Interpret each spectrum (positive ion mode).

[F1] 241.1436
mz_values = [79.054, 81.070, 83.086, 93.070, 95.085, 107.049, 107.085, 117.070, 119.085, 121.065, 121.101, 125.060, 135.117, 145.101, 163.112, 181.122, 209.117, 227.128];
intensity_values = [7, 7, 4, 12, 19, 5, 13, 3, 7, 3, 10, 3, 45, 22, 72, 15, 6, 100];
assignment = ["C6H7+", "C6H9+", "C6H11+", "C7H9+", "C7H11+", "C7H7O+", "C8H11+", "", "C9H11+", "", "C9H13+", "", "C10H15+", "C11H13+ (C2H8O4 lost)", "C11H15O+ (C2H6O3 lost)", "C11H17O2+ (C2H4O2 lost)", "C12H17O3+ (CH4O lost)", "C12H19O4+ (CH2 lost)"]
Call: Likely formula C13H20O4 ([M+H]+, ion C13H21O4+). Estimated probability 0.99. It comes off at 518 s.

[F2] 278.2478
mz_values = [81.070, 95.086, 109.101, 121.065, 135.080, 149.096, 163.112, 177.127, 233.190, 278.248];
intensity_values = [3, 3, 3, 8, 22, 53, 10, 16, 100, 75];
assignment = ["", "", "", "C8H9O+", "C9H11O+", "C10H13O+", "C11H15O+", "C12H17O+", "C16H25O+ (C2H7N lost)", "C18H32NO+ (precursor)"]
Call: Ion formula C18H32NO+; adduct and structure open. Estimated probability 0.99. It comes off at 527 s.

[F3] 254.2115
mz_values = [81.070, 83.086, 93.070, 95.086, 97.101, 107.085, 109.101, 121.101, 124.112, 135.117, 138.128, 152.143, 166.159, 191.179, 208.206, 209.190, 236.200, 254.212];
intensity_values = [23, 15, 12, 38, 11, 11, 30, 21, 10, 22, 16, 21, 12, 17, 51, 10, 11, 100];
assignment = ["C6H9+", "C6H11+", "C7H9+", "C7H11+", "C7H13+", "C8H11+", "C8H13+", "C9H13+", "C8H14N+", "C10H15+", "C9H16N+", "C10H18N+", "C11H20N+ (C4H8O2 lost)", "C14H23+ (CH5NO2 lost)", "C14H26N+ (CH2O2 lost)", "C14H25O+ (CH3NO lost)", "C15H26NO+ (H2O lost)", "C15H28NO2+ (precursor)"]
Call: Ion formula C15H28NO2+; adduct and structure open. Estimated probability 0.99. It comes off at 529 s.

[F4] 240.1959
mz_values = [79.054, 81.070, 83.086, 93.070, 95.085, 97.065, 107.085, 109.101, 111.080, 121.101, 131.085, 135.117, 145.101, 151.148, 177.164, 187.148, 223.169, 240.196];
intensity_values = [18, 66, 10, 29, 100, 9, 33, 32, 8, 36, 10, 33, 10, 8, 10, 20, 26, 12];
assignment = ["C6H7+", "C6H9+", "C6H11+", "C7H9+", "C7H11+", "C6H9O+", "C8H11+", "C8H13+", "C7H11O+", "C9H13+", "C10H11+", "C10H15+", "C11H13+ (C3H13NO2 lost)", "C11H19+ (C3H7NO2 lost)", "C13H21+ (CH5NO2 lost)", "C14H19+ (2 H2O + NH3 lost)", "C14H23O2+ (NH3 lost)", "C14H26NO2+ (precursor)"]
Call: Ion formula C14H26NO2+; adduct and structure open. Estimated probability 0.99. It comes off at 538 s.

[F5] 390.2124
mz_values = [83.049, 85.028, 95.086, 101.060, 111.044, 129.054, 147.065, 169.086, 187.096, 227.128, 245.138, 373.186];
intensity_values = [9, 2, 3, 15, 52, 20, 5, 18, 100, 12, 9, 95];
assignment = ["C5H7O+", "", "", "C5H9O2+", "C6H7O2+", "C6H9O3+", "C6H11O4+", "C9H13O3+", "C9H15O4+", "C12H19O4+", "C12H21O5+", "C18H29O8+ (NH3 lost)"]
Call: Ion formula C18H32NO8+; adduct and structure open. Likely class: Carboxylic acids and derivatives. Estimated probability 1.00. It comes off at 543 s.

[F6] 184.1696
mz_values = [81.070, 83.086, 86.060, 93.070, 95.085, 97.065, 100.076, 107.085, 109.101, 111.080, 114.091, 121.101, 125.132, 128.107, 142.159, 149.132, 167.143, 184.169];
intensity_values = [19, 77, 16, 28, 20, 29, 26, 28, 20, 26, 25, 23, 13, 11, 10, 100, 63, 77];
assignment = ["C6H9+", "C6H11+", "C4H8NO+ (C7H14 lost)", "C7H9+ (C4H13NO lost)", "C7H11+ (C4H11NO lost)", "C6H9O+ (C5H13N lost)", "C5H10NO+ (C6H12 lost)", "C8H11+ (C3H11NO lost)", "C8H13+ (C3H9NO lost)", "C7H11O+ (C4H11N lost)", "C6H12NO+ (C5H10 lost)", "C9H13+ (C2H9NO lost)", "C9H17+ (C2H5NO lost)", "C7H14NO+ (C4H8 lost)", "C9H20N+ (C2H2O lost)", "C11H17+ (H2O + NH3 lost)", "C11H19O+ (NH3 lost)", "C11H22NO+ (precursor)"]
Call: Ion formula C11H22NO+; adduct and structure open. Estimated probability 1.00. It comes off at 544 s.

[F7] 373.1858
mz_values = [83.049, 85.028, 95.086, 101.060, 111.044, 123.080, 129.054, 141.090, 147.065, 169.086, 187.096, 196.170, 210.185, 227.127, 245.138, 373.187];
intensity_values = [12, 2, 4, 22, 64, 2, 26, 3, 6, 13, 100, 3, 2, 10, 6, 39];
assignment = ["C5H7O+", "", "", "C5H9O2+", "C6H7O2+", "", "C6H9O3+", "", "C6H11O4+", "C9H13O3+", "C9H15O4+", "", "", "C12H19O4+", "C12H21O5+", "C18H29O8+ (precursor)"]
Call: Ion formula C18H29O8+; adduct and structure open. Estimated probability 0.96. Co-elutes with F5, which gives this ion as a fragment: possibly formed in the source. It comes off at 544 s.

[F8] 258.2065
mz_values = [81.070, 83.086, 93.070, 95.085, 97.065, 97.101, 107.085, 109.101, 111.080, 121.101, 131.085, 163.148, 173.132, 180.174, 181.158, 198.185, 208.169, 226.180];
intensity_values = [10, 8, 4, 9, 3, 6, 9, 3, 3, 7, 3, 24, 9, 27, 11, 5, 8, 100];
assignment = ["C6H9+", "C6H11+", "C7H9+", "C7H11+", "", "C7H13+", "C8H11+", "", "", "C9H13+", "", "C12H19+ (C2H9NO3 lost)", "C13H17+ (CH11NO3 lost)", "C12H22N+ (C2H6O3 lost)", "C12H21O+ (C2H7NO2 lost)", "C12H24NO+ (C2H4O2 lost)", "C13H22NO+ (CH6O2 lost)", "C13H24NO2+ (CH4O lost)"]
Call: Ion formula C14H28NO3+; adduct and structure open. Likely class: Fatty Acyls. Estimated probability 1.00. It comes off at 547 s.

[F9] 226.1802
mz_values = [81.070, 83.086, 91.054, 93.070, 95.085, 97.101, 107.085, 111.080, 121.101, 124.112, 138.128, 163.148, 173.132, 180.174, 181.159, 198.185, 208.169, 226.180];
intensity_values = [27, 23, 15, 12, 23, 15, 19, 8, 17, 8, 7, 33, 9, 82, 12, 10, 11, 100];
assignment = ["C6H9+", "C6H11+", "C7H7+", "C7H9+", "C7H11+", "C7H13+", "C8H11+", "C7H11O+", "C9H13+", "C8H14N+", "C9H16N+ (C4H8O2 lost)", "C12H19+ (CH5NO2 lost)", "C13H17+ (2 H2O + NH3 lost)", "C12H22N+ (CH2O2 lost)", "C12H21O+ (CH3NO lost)", "", "C13H22NO+ (H2O lost)", "C13H24NO2+ (precursor)"]
Call: Level 3: related to the [M+H-H2O]+ ion of Brassylic acid, O=C(O)CCCCCCCCCCCC(=O)O, with +HN -O (-0.9840 Da). That gives C13H24NO2+. Reads as O replaced by NH (such as acid to amide). The link is tentative. Possibly an in-source product of F8. It comes off at 547 s.

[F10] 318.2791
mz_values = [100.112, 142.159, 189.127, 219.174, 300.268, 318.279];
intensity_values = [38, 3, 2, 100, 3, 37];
assignment = ["C6H14N+", "", "", "C15H23O+ (C6H13N lost)", "", "C21H36NO+ (precursor)"]
Call: Ion formula C21H36NO+; adduct and structure open. Estimated probability 1.00. It comes off at 561 s.

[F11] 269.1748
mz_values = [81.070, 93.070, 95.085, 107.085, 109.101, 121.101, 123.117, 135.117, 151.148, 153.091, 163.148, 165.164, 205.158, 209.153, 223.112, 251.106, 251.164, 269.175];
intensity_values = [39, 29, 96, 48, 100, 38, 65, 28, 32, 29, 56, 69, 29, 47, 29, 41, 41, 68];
assignment = ["C6H9+", "C7H9+", "C7H11+", "C8H11+", "C8H13+", "C9H13+", "C9H15+", "C10H15+", "C11H19+", "C9H13O2+", "C12H19+", "C12H21+", "C14H21O+ (CH2O2 + H2O lost)", "C13H21O2+ (C2H4O2 lost)", "", "", "C15H23O3+ (H2O lost)", "C15H25O4+ (precursor)"]
Call: Ion formula C15H25O4+; adduct and structure open. Estimated probability 1.00. It comes off at 564 s.

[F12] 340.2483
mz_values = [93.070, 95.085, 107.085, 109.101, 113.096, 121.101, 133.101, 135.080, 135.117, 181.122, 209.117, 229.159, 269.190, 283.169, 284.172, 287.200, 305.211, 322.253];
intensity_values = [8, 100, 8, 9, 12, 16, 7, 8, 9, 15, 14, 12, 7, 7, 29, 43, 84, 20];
assignment = ["C7H9+", "C7H11+", "C8H11+", "C8H13+", "C7H13O+", "C9H13+", "C10H13+", "C9H11O+", "C10H15+", "C11H17O2+", "C12H17O3+", "C16H21O+", "C19H25O+ (H9NO3 lost)", "", "", "C19H27O2+ (2 H2O + NH3 lost)", "C19H29O3+ (H2O + NH3 lost)", ""]
Call: Likely formula C19H30O4 ([M+NH4]+, ion C19H34NO4+). Estimated probability 0.96. It comes off at 566 s.

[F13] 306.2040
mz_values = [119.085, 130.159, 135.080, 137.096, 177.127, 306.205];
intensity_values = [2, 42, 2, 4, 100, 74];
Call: Not annotated. It comes off at 571 s.

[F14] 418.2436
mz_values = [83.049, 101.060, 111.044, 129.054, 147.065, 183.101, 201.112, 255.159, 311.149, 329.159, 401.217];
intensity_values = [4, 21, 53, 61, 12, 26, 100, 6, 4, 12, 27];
assignment = ["C5H7O+", "C5H9O2+", "C6H7O2+", "C6H9O3+", "C6H11O4+", "C10H15O3+", "C10H17O4+", "C14H23O4+", "", "", "C20H33O8+ (NH3 lost)"]
Call: Level 3: C20H32O8 | [M+NH4]+ | (AA-BD)2 cylic or isomer | O=C1CCCCC(=O)OCCCCOC(=O)CCCCC(=O)OCCCCO1. It comes off at 573 s.

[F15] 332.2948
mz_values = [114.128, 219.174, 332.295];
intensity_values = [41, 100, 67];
assignment = ["C7H16N+", "C15H23O+", "C22H38NO+ (precursor)"]
Call: Ion formula C22H38NO+; adduct and structure open. Estimated probability 1.00. It comes off at 574 s.

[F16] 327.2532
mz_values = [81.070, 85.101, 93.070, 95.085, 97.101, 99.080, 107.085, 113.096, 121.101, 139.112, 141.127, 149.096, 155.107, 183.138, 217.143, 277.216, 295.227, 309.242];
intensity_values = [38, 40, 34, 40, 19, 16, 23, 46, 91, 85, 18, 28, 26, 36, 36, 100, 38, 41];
assignment = ["C6H9+", "C6H13+", "C7H9+", "C7H11+", "C7H13+", "C6H11O+", "C8H11+", "C7H13O+", "C9H13+", "C9H15O+", "C9H17O+", "C10H13O+", "C9H15O2+", "C11H19O2+", "C11H21O4+", "C18H29O2+ (CH6O2 lost)", "C18H31O3+ (CH4O lost)", "C19H33O3+ (H2O lost)"]
Call: Likely formula C19H34O4 ([M+H]+, ion C19H35O4+). Likely class: Fatty Acyls. Estimated probability 0.95. It comes off at 575 s.

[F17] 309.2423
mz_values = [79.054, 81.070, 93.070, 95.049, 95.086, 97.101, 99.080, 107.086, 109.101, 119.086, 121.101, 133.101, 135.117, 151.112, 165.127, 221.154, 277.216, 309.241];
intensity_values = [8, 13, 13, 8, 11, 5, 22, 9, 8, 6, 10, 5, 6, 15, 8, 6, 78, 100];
assignment = ["C6H7+", "C6H9+", "C7H9+", "C6H7O+", "C7H11+", "C7H13+", "C6H11O+", "C8H11+", "C8H13+", "C9H11+", "C9H13+", "C10H13+", "C10H15+", "C10H15O+", "C11H17O+", "C14H21O2+ (C5H12O lost)", "C18H29O2+ (CH4O lost)", "C19H33O3+ (precursor)"]
Call: Ion formula C19H33O3+; adduct and structure open. Likely class: Fatty Acyls. Estimated probability 1.00. It comes off at 576 s.

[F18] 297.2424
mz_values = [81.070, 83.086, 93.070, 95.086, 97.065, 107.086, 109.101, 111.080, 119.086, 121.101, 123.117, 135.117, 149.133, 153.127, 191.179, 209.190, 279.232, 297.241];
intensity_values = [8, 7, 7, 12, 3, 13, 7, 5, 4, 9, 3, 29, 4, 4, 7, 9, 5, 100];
assignment = ["C6H9+", "C6H11+", "C7H9+", "C7H11+", "C6H9O+", "C8H11+", "C8H13+", "C7H11O+", "C9H11+", "C9H13+", "C9H15+", "C10H15+", "C11H17+", "C10H17O+", "C14H23+", "C14H25O+ (C4H8O2 lost)", "C18H31O2+ (H2O lost)", "C18H33O3+ (precursor)"]
Call: Ion formula C18H33O3+; adduct and structure open. Estimated probability 1.00. It comes off at 582 s.

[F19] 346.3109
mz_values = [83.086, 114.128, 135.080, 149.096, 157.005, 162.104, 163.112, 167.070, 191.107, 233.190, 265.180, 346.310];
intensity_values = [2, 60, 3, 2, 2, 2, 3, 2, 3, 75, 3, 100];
assignment = ["", "C7H16N+", "", "", "", "", "C11H15O+", "", "", "C16H25O+", "", "C23H40NO+ (precursor)"]
Call: Likely formula C23H39NO ([M+H]+, ion C23H40NO+). Estimated probability 0.74. It comes off at 583 s.

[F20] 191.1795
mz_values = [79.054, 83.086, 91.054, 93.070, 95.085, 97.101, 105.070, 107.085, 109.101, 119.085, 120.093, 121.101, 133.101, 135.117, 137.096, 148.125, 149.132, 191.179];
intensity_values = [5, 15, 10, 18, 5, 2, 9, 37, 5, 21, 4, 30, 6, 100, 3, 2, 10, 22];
assignment = ["C6H7+", "C6H11+", "C7H7+", "C7H9+ (C7H14 lost)", "C7H11+ (C7H12 lost)", "", "C8H9+ (C6H14 lost)", "C8H11+ (C6H12 lost)", "C8H13+ (C6H10 lost)", "C9H11+ (C5H12 lost)", "", "C9H13+ (C5H10 lost)", "C10H13+ (C4H10 lost)", "C10H15+ (C4H8 lost)", "", "", "C11H17+ (C3H6 lost)", "C14H23+ (precursor)"]
Call: Ion formula C14H23+; adduct and structure open. Estimated probability 1.00. It comes off at 585 s.

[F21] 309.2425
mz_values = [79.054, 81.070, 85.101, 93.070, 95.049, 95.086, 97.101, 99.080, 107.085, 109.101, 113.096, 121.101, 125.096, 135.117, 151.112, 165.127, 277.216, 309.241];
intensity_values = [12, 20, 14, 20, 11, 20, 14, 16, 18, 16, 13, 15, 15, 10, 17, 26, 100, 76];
assignment = ["C6H7+", "C6H9+", "C6H13+", "C7H9+", "C6H7O+", "C7H11+", "C7H13+", "C6H11O+", "C8H11+", "C8H13+", "C7H13O+", "C9H13+", "C8H13O+", "C10H15+", "C10H15O+", "C11H17O+", "C18H29O2+ (CH4O lost)", "C19H33O3+ (precursor)"]
Call: Ion formula C19H33O3+; adduct and structure open. Likely class: Fatty Acyls. Estimated probability 1.00. It comes off at 606 s.

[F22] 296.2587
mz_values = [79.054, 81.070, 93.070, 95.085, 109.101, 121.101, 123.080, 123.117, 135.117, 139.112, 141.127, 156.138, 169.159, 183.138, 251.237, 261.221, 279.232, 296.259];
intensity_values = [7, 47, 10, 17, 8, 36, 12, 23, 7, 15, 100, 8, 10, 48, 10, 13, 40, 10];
assignment = ["C6H7+", "C6H9+", "C7H9+", "C7H11+", "C8H13+", "C9H13+", "C8H11O+", "C9H15+", "C10H15+", "C9H15O+", "C9H17O+", "C9H18NO+", "C11H21O+", "C11H19O2+", "C17H31O+ (CH3NO lost)", "C18H29O+ (H2O + NH3 lost)", "C18H31O2+ (NH3 lost)", "C18H34NO2+ (precursor)"]
Call: Ion formula C18H34NO2+; adduct and structure open. Estimated probability 1.00. It comes off at 617 s.

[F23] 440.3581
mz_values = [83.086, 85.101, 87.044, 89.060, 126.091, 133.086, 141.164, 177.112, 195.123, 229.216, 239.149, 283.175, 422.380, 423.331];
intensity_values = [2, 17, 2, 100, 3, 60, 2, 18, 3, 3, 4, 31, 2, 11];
assignment = ["", "C6H13+", "", "C4H9O2+", "", "C6H13O3+", "", "C8H17O4+", "", "", "", "C12H27O7+", "", "C22H47O7+ (NH3 lost)"]
Call: Likely formula C22H46O7 ([M+NH4]+, ion C22H50NO7+). Likely class: Organooxygen compounds. Estimated probability 0.99. It comes off at 621 s.
Candidates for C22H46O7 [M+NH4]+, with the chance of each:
  CCCCCCCCCCOCCOCCOCCOCCOCCOCCO 45%
  CC(C)CCCCCCCOCCOCCOCCOCCOCCOCCO 6%
  something else 49%

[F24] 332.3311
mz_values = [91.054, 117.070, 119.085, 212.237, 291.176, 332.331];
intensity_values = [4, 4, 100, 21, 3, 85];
assignment = ["C7H7+", "", "C9H11+", "C14H30N+", "", "C23H42N+ (precursor)"]
Call: Ion formula C23H42N+; adduct and structure open. Likely class: Benzene and substituted derivatives. Estimated probability 1.00. It comes off at 621 s.

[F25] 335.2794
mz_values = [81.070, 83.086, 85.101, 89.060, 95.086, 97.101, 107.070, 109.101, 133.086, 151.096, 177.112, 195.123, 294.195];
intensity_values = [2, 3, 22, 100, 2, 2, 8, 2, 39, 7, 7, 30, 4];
assignment = ["", "C6H11+", "", "", "", "", "C4H11O3+", "", "", "C6H15O4+", "", "C8H19O5+", ""]
Call: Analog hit: Tetraethyleneglycol monobutyl ether | CCCCOCCOCCOCCOCCO | [M+H]+ | delta +84.0939 | +C6H12. That gives C18H38O5 ([M+H]+). The formula is firmer than the structure. It comes off at 622 s.

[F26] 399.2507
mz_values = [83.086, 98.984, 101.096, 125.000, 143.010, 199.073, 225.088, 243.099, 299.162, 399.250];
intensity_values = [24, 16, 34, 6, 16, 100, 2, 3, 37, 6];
assignment = ["C6H11+", "H4O4P+", "C6H13O+ (piece *CCOCCCC)", "C2H6O4P+", "C2H8O5P+", "C6H16O5P+", "C8H18O5P+", "C8H20O6P+", "C12H28O6P+ (piece *OP(=O)(OCCOCCCC)OCCOCCCC)", "C18H40O7P+ (precursor)"]
Call: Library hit: Tri(butoxyethyl)phosphate; C18H39O7P; [M+H]+; CCCCOCCOP(=O)(OCCOCCCC)OCCOCCCC. Class: Organic phosphoric acids and derivatives. It comes off at 627 s.

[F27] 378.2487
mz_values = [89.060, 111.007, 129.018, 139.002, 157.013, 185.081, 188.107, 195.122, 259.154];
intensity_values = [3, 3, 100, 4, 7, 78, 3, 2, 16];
assignment = ["", "C5H3O3+", "C5H5O4+", "", "C6H5O5+", "C9H13O4+", "", "", "C13H23O5+"]
Call: [M+NH4]+ of Tributyl citrate (C18H32O7); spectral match. CCCCOC(=O)CC(O)(CC(=O)OCCCC)C(=O)OCCCC. Belongs to Organic acids and derivatives > Carboxylic acids and derivatives. It comes off at 635 s.

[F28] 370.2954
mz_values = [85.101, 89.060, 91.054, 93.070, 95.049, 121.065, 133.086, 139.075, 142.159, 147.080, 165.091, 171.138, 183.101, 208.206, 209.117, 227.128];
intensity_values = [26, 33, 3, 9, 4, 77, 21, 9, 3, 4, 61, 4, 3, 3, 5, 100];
assignment = ["C6H13+", "", "", "C7H9+", "", "C8H9O+", "", "C8H11O2+", "", "C10H11O+", "C10H13O2+", "", "", "", "", "C12H19O4+"]
Call: Likely formula C21H36O4 ([M+NH4]+, ion C21H40NO4+). Likely class: Phenol ethers. Estimated probability 0.99. It comes off at 644 s.
Candidates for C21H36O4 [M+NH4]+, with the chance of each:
  CCCCCCC(C)(C)c1ccc(OCCOCCOCCO)cc1 29%
  something else 71%

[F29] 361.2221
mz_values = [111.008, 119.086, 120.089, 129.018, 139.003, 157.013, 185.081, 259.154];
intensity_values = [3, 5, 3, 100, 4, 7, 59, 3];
assignment = ["C5H3O3+", "", "", "C5H5O4+", "", "C6H5O5+", "C9H13O4+", ""]
Call: Level 2: Tributyl citrate | C18H32O7 | [M+H]+ | CCCCOC(=O)CC(O)(CC(=O)OCCCC)C(=O)OCCCC. (Organic acids and derivatives > Carboxylic acids and derivatives). It comes off at 649 s.

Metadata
Source given for the study: environmental samples
Mass spectrometer: Q Exactive
Preparation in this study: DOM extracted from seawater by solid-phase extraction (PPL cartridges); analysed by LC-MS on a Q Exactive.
Sample: method: Q Exactive LC-MS; setting: coral reef; extract: solid-phase extraction (PPL); material: coral reef seawater dissolved organic matter
Study: DOM - Curacao Coral Reef
Keywords: DOM, Coral Reef, Curacao, non-targted Metabolomics
